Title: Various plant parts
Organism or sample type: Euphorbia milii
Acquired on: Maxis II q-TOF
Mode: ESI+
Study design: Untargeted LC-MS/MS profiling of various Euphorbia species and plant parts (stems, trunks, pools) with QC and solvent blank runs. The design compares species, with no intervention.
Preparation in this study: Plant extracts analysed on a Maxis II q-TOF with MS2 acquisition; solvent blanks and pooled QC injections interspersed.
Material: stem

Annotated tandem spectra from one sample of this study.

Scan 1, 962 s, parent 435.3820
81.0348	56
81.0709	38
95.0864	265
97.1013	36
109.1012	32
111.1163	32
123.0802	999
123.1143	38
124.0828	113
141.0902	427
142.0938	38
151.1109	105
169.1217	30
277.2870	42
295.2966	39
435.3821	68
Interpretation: The ion is C28H51O3+. (p = 0.94).
Annotated peaks: 435.3821 C28H51O3+ precursor | 277.2870 C20H37+ | 151.1109 C10H15O+ | 141.0902 C8H13O2+ | 123.0802 C8H11O+ | 95.0864 C7H11+ | 81.0348 C5H5O+

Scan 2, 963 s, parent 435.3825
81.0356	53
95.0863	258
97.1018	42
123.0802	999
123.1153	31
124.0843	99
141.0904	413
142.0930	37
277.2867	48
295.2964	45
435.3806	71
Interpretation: The ion is C28H51O3+. (p = 0.94).
Annotated peaks: 435.3806 C28H51O3+ precursor | 295.2964 C20H39O+ | 277.2867 C20H37+ | 141.0904 C8H13O2+ | 123.0802 C8H11O+ | 97.1018 C7H13+ | 95.0863 C7H11+

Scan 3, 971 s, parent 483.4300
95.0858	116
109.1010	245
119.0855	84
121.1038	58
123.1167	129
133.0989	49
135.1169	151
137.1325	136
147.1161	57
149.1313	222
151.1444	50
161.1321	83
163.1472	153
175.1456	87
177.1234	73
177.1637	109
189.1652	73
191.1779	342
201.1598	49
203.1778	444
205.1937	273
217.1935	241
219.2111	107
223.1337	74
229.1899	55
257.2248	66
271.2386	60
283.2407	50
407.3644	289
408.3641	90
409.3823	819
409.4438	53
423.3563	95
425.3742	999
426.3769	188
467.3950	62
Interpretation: The ion is C32H55N2O+. Another ion of the same compound would help confirm this. (p = 0.97).
Annotated peaks: 467.3950 C31H51N2O+ (loss of CH4) | 425.3742 C30H49O+ (loss of C2H6N2) | 409.3823 C30H49+ (loss of C2H6N2O) | 408.3641 C29H46N+ (loss of C3H9NO) | 407.3644 C30H47+ (loss of C2H8N2O) | 283.2407 C21H31+ | 271.2386 C20H31+ | 257.2248 C19H29+ | 219.2111 C16H27+ | 217.1935 C16H25+ | 205.1937 C15H25+ | 203.1778 C15H23+ | 191.1779 C14H23+ | 189.1652 C14H21+ | 177.1637 C13H21+ | 163.1472 C12H19+ | 161.1321 C12H17+ | 149.1313 C11H17+ | 147.1161 C11H15+ | 137.1325 C10H17+ | 135.1169 C10H15+ | 123.1167 C9H15+ | 119.0855 C9H11+ | 109.1010 C8H13+ | 95.0858 C7H11+

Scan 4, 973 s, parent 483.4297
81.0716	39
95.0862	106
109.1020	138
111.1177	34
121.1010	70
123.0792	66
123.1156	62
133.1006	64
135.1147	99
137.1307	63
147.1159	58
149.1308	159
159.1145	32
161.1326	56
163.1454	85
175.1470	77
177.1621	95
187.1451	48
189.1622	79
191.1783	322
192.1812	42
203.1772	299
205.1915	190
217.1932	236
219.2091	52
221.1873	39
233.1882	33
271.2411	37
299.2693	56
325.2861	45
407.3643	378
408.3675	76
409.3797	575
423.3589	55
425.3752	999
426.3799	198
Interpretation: The ion is C32H55N2O+. Another ion of the same compound would help confirm this. (p = 0.98).
Annotated peaks: 425.3752 C30H49O+ (loss of C2H6N2) | 423.3589 C30H47O+ (loss of C2H8N2) | 409.3797 C30H49+ (loss of C2H6N2O) | 407.3643 C30H47+ (loss of C2H8N2O) | 325.2861 C24H37+ | 299.2693 C22H35+ | 219.2091 C16H27+ | 217.1932 C16H25+ | 203.1772 C15H23+ | 191.1783 C14H23+ | 189.1622 C14H21+ | 177.1621 C13H21+ | 175.1470 C13H19+ | 161.1326 C12H17+ | 149.1308 C11H17+ | 147.1159 C11H15+ | 137.1307 C10H17+ | 135.1147 C10H15+ | 133.1006 C10H13+ | 123.1156 C9H15+ | 123.0792 C8H11O+ | 121.1010 C9H13+ | 109.1020 C8H13+ | 95.0862 C7H11+

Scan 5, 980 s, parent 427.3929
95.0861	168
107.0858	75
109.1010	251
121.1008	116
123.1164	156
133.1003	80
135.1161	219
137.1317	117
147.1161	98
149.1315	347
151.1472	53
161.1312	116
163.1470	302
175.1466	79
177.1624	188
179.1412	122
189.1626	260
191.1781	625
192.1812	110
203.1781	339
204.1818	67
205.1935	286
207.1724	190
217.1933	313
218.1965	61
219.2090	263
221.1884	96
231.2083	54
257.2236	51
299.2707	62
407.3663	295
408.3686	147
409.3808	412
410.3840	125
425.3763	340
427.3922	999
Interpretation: Ion C30H51O+, likely [M+H]+ of C30H50O; structure open. (p = 0.95).
Annotated peaks: 427.3922 C30H51O+ precursor | 409.3808 C30H49+ (loss of H2O) | 299.2707 C22H35+ | 257.2236 C19H29+ | 231.2083 C17H27+ | 221.1884 C15H25O+ | 219.2090 C16H27+ | 217.1933 C16H25+ | 207.1724 C14H23O+ | 205.1935 C15H25+ | 203.1781 C15H23+ | 191.1781 C14H23+ | 189.1626 C14H21+ | 179.1412 C12H19O+ | 177.1624 C13H21+ | 175.1466 C13H19+ | 163.1470 C12H19+ | 161.1312 C12H17+ | 151.1472 C11H19+ | 149.1315 C11H17+ | 147.1161 C11H15+ | 137.1317 C10H17+ | 135.1161 C10H15+ | 133.1003 C10H13+ | 123.1164 C9H15+ | 121.1008 C9H13+ | 109.1010 C8H13+ | 107.0858 C8H11+ | 95.0861 C7H11+

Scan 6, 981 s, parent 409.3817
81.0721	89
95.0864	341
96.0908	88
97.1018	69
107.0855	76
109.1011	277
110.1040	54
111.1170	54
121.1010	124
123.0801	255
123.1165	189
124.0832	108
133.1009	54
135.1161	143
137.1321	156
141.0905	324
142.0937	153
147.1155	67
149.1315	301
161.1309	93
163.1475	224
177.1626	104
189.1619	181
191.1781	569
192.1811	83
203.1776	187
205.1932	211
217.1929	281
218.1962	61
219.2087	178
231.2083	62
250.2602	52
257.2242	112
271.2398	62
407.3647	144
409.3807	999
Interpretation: The ion is C30H49+. (p = 0.98).
Annotated peaks: 409.3807 C30H49+ precursor | 271.2398 C20H31+ | 257.2242 C19H29+ | 231.2083 C17H27+ | 219.2087 C16H27+ | 217.1929 C16H25+ | 205.1932 C15H25+ | 203.1776 C15H23+ | 191.1781 C14H23+ | 189.1619 C14H21+ | 177.1626 C13H21+ | 163.1475 C12H19+ | 161.1309 C12H17+ | 149.1315 C11H17+ | 147.1155 C11H15+ | 137.1321 C10H17+ | 135.1161 C10H15+ | 133.1009 C10H13+ | 123.1165 C9H15+ | 121.1010 C9H13+ | 111.1170 C8H15+ | 109.1011 C8H13+ | 107.0855 C8H11+ | 97.1018 C7H13+ | 95.0864 C7H11+

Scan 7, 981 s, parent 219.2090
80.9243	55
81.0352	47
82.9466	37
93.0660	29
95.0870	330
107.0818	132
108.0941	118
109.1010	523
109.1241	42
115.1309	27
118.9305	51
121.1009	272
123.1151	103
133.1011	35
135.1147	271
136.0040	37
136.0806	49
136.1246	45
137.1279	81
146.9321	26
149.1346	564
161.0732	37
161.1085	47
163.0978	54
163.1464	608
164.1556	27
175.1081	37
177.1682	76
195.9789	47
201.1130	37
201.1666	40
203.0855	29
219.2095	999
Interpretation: The ion is C16H27+. (p = 1.00).
Annotated peaks: 219.2095 C16H27+ precursor | 163.1464 C12H19+ (loss of C4H8) | 135.1147 C10H15+ (loss of C6H12) | 133.1011 C10H13+ (loss of C6H14) | 123.1151 C9H15+ (loss of C7H12) | 121.1009 C9H13+ (loss of C7H14) | 109.1010 C8H13+ | 95.0870 C7H11+

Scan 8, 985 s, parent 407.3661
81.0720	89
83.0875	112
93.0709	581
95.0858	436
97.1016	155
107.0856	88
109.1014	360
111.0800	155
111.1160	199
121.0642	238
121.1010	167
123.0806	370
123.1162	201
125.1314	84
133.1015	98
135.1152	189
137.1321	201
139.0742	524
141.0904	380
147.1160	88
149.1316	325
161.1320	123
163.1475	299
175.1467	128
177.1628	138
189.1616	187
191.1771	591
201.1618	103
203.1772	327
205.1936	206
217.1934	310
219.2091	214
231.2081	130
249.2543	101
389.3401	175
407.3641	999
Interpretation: The ion is C30H47+. (p = 1.00).
Annotated peaks: 407.3641 C30H47+ precursor | 249.2543 C18H33+ | 231.2081 C17H27+ | 219.2091 C16H27+ | 217.1934 C16H25+ | 205.1936 C15H25+ | 203.1772 C15H23+ | 201.1618 C15H21+ | 191.1771 C14H23+ | 189.1616 C14H21+ | 177.1628 C13H21+ | 175.1467 C13H19+ | 163.1475 C12H19+ | 161.1320 C12H17+ | 149.1316 C11H17+ | 147.1160 C11H15+ | 137.1321 C10H17+ | 135.1152 C10H15+ | 133.1015 C10H13+ | 125.1314 C9H17+ | 123.1162 C9H15+ | 121.1010 C9H13+ | 111.1160 C8H15+ | 109.1014 C8H13+ | 107.0856 C8H11+ | 97.1016 C7H13+ | 95.0858 C7H11+ | 93.0709 C7H9+

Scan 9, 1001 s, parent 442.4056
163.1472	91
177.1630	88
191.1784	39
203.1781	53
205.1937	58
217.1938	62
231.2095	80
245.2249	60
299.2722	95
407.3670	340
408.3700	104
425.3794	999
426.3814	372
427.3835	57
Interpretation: The ion is C30H52NO+. Another ion of the same compound would help confirm this. (p = 0.91).
Annotated peaks: 425.3794 C30H49O+ (loss of NH3) | 407.3670 C30H47+ (loss of H2O + NH3) | 299.2722 C22H35+ | 245.2249 C18H29+ | 231.2095 C17H27+ | 217.1938 C16H25+ | 205.1937 C15H25+ | 203.1781 C15H23+ | 177.1630 C13H21+ | 163.1472 C12H19+

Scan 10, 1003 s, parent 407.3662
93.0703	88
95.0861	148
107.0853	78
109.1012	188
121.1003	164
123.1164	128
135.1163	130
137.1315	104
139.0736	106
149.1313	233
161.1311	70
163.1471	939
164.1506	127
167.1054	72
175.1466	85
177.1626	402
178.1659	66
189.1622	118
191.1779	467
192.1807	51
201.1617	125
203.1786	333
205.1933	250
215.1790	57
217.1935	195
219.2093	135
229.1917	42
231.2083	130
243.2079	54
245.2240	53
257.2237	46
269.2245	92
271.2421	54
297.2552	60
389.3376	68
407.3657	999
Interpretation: The ion is C30H47+. (p = 0.96).
Annotated peaks: 407.3657 C30H47+ precursor | 297.2552 C22H33+ | 271.2421 C20H31+ | 269.2245 C20H29+ | 257.2237 C19H29+ | 245.2240 C18H29+ | 243.2079 C18H27+ | 231.2083 C17H27+ | 219.2093 C16H27+ | 217.1935 C16H25+ | 215.1790 C16H23+ | 205.1933 C15H25+ | 203.1786 C15H23+ | 201.1617 C15H21+ | 191.1779 C14H23+ | 189.1622 C14H21+ | 177.1626 C13H21+ | 175.1466 C13H19+ | 163.1471 C12H19+ | 161.1311 C12H17+ | 149.1313 C11H17+ | 137.1315 C10H17+ | 135.1163 C10H15+ | 123.1164 C9H15+ | 121.1003 C9H13+ | 109.1012 C8H13+ | 107.0853 C8H11+ | 95.0861 C7H11+ | 93.0703 C7H9+
Candidates for C30H50O2 [M+H-2H2O]+, with the chance of each: Betulin, C=C(C)C1CCC2(CO)CCC3(C)C(CCC4C5(C)CCC(O)C(C)(C)C5CCC43C)C12 (0.13) | not listed (0.87)

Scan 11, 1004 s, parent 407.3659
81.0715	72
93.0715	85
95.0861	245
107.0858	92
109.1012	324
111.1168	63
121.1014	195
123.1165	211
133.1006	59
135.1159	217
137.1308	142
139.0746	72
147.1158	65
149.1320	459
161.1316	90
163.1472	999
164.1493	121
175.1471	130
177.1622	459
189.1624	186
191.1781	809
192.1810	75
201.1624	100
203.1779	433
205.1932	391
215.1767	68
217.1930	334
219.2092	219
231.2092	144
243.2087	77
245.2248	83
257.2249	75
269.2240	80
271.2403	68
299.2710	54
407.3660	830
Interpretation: The ion is C30H47+. (p = 0.96).
Annotated peaks: 407.3660 C30H47+ precursor | 299.2710 C22H35+ | 271.2403 C20H31+ | 269.2240 C20H29+ | 257.2249 C19H29+ | 245.2248 C18H29+ | 243.2087 C18H27+ | 231.2092 C17H27+ | 219.2092 C16H27+ | 217.1930 C16H25+ | 215.1767 C16H23+ | 205.1932 C15H25+ | 203.1779 C15H23+ | 201.1624 C15H21+ | 191.1781 C14H23+ | 189.1624 C14H21+ | 177.1622 C13H21+ | 175.1471 C13H19+ | 163.1472 C12H19+ | 161.1316 C12H17+ | 149.1320 C11H17+ | 147.1158 C11H15+ | 137.1308 C10H17+ | 135.1159 C10H15+ | 133.1006 C10H13+ | 123.1165 C9H15+ | 121.1014 C9H13+ | 111.1168 C8H15+ | 109.1012 C8H13+ | 107.0858 C8H11+ | 95.0861 C7H11+ | 93.0715 C7H9+ | 81.0715 C6H9+
Candidates for C30H50O2 [M+H-2H2O]+, with the chance of each: Betulin, C=C(C)C1CCC2(CO)CCC3(C)C(CCC4C5(C)CCC(O)C(C)(C)C5CCC43C)C12 (0.13) | not listed (0.87)

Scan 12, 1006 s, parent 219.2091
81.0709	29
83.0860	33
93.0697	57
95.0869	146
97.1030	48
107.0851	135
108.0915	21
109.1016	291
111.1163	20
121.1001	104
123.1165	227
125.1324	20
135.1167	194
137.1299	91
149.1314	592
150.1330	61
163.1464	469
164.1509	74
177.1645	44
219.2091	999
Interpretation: The ion is C16H27+. (p = 1.00).
Annotated peaks: 219.2091 C16H27+ precursor | 177.1645 C13H21+ (loss of C3H6) | 163.1464 C12H19+ (loss of C4H8) | 149.1314 C11H17+ (loss of C5H10) | 135.1167 C10H15+ (loss of C6H12) | 123.1165 C9H15+ (loss of C7H12) | 121.1001 C9H13+ (loss of C7H14) | 109.1016 C8H13+ | 107.0851 C8H11+ | 95.0869 C7H11+ | 93.0697 C7H9+ | 83.0860 C6H11+ | 81.0709 C6H9+

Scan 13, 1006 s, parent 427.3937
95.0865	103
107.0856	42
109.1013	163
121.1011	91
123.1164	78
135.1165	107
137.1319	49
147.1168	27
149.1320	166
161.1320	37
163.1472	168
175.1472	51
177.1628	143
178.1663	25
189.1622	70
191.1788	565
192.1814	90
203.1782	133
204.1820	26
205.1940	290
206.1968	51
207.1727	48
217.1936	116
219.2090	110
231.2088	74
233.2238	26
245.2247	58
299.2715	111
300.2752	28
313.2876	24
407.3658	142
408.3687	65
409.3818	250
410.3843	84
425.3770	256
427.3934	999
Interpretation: The ion is C30H51O+. (p = 1.00).
Annotated peaks: 427.3934 C30H51O+ precursor | 409.3818 C30H49+ (loss of H2O) | 313.2876 C23H37+ | 299.2715 C22H35+ | 245.2247 C18H29+ | 233.2238 C17H29+ | 231.2088 C17H27+ | 219.2090 C16H27+ | 217.1936 C16H25+ | 207.1727 C14H23O+ | 205.1940 C15H25+ | 203.1782 C15H23+ | 191.1788 C14H23+ | 189.1622 C14H21+ | 177.1628 C13H21+ | 175.1472 C13H19+ | 163.1472 C12H19+ | 161.1320 C12H17+ | 149.1320 C11H17+ | 147.1168 C11H15+ | 137.1319 C10H17+ | 135.1165 C10H15+ | 123.1164 C9H15+ | 121.1011 C9H13+ | 109.1013 C8H13+ | 107.0856 C8H11+ | 95.0865 C7H11+

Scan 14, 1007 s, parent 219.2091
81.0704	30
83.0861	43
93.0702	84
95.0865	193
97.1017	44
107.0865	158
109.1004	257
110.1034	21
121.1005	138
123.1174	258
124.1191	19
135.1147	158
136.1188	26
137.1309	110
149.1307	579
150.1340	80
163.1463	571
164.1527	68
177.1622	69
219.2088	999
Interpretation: The ion is C16H27+. (p = 1.00).
Annotated peaks: 219.2088 C16H27+ precursor | 177.1622 C13H21+ (loss of C3H6) | 163.1463 C12H19+ (loss of C4H8) | 149.1307 C11H17+ (loss of C5H10) | 137.1309 C10H17+ (loss of C6H10) | 135.1147 C10H15+ (loss of C6H12) | 123.1174 C9H15+ (loss of C7H12) | 121.1005 C9H13+ (loss of C7H14) | 109.1004 C8H13+ | 107.0865 C8H11+ | 97.1017 C7H13+ | 95.0865 C7H11+ | 93.0702 C7H9+ | 83.0861 C6H11+ | 81.0704 C6H9+

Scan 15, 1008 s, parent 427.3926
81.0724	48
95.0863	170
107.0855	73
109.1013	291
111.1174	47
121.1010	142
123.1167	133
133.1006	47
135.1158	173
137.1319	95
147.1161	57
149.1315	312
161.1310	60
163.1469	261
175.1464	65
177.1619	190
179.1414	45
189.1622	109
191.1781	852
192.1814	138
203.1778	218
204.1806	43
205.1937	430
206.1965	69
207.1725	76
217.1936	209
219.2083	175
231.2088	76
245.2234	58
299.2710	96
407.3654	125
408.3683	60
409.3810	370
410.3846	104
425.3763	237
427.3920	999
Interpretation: The ion is C30H51O+. (p = 1.00).
Annotated peaks: 427.3920 C30H51O+ precursor | 409.3810 C30H49+ (loss of H2O) | 299.2710 C22H35+ | 245.2234 C18H29+ | 231.2088 C17H27+ | 219.2083 C16H27+ | 217.1936 C16H25+ | 207.1725 C14H23O+ | 205.1937 C15H25+ | 203.1778 C15H23+ | 191.1781 C14H23+ | 189.1622 C14H21+ | 179.1414 C12H19O+ | 177.1619 C13H21+ | 175.1464 C13H19+ | 163.1469 C12H19+ | 161.1310 C12H17+ | 149.1315 C11H17+ | 147.1161 C11H15+ | 137.1319 C10H17+ | 135.1158 C10H15+ | 133.1006 C10H13+ | 123.1167 C9H15+ | 121.1010 C9H13+ | 111.1174 C8H15+ | 109.1013 C8H13+ | 107.0855 C8H11+ | 95.0863 C7H11+

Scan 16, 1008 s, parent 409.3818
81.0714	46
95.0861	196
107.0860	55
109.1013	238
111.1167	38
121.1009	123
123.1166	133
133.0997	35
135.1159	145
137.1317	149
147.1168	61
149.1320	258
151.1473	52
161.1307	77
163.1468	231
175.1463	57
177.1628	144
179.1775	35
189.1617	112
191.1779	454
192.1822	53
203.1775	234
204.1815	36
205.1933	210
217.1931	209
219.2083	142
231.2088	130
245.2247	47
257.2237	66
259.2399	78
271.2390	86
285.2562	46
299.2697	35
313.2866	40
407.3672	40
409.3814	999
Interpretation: The ion is C30H49+. (p = 1.00).
Annotated peaks: 409.3814 C30H49+ precursor | 313.2866 C23H37+ (loss of C7H12) | 299.2697 C22H35+ | 285.2562 C21H33+ | 271.2390 C20H31+ | 259.2399 C19H31+ | 257.2237 C19H29+ | 245.2247 C18H29+ | 231.2088 C17H27+ | 219.2083 C16H27+ | 217.1931 C16H25+ | 205.1933 C15H25+ | 203.1775 C15H23+ | 191.1779 C14H23+ | 189.1617 C14H21+ | 179.1775 C13H23+ | 177.1628 C13H21+ | 175.1463 C13H19+ | 163.1468 C12H19+ | 161.1307 C12H17+ | 151.1473 C11H19+ | 149.1320 C11H17+ | 147.1168 C11H15+ | 137.1317 C10H17+ | 135.1159 C10H15+ | 133.0997 C10H13+ | 123.1166 C9H15+ | 121.1009 C9H13+ | 111.1167 C8H15+ | 109.1013 C8H13+ | 107.0860 C8H11+ | 95.0861 C7H11+ | 81.0714 C6H9+

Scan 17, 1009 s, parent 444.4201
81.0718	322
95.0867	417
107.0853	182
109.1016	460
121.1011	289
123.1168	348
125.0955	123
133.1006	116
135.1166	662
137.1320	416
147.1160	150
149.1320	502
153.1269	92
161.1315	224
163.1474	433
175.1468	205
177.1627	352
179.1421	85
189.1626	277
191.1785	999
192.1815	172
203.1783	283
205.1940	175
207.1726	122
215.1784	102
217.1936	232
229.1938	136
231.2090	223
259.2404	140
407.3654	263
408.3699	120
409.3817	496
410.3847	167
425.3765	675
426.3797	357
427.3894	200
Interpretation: The ion is C30H54NO+. (p = 1.00).
Annotated peaks: 427.3894 C30H51O+ (loss of NH3) | 409.3817 C30H49+ (loss of H2O + NH3) | 259.2404 C19H31+ | 231.2090 C17H27+ | 229.1938 C17H25+ | 217.1936 C16H25+ | 215.1784 C16H23+ | 207.1726 C14H23O+ | 205.1940 C15H25+ | 203.1783 C15H23+ | 191.1785 C14H23+ | 189.1626 C14H21+ | 179.1421 C12H19O+ | 177.1627 C13H21+ | 175.1468 C13H19+ | 163.1474 C12H19+ | 161.1315 C12H17+ | 153.1269 C10H17O+ | 149.1320 C11H17+ | 147.1160 C11H15+ | 137.1320 C10H17+ | 135.1166 C10H15+ | 133.1006 C10H13+ | 125.0955 C8H13O+ | 123.1168 C9H15+ | 121.1011 C9H13+ | 109.1016 C8H13+ | 107.0853 C8H11+ | 95.0867 C7H11+

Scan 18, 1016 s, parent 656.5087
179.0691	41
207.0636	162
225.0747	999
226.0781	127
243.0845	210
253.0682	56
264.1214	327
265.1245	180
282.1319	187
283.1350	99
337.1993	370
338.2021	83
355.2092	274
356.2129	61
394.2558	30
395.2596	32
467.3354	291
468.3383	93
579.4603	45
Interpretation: The ion is C37H70NO8+. (p = 0.94).
Annotated peaks: 579.4603 C35H63O6+ (loss of C2H7NO2) | 467.3354 C27H47O6+ | 337.1993 C19H29O5+ | 282.1319 C14H20NO5+ | 265.1245 C18H17O2+ | 264.1214 C14H18NO4+ | 253.0682 C12H13O6+ | 243.0845 C11H15O6+ | 225.0747 C11H13O5+ | 207.0636 C11H11O4+ | 179.0691 C10H11O3+
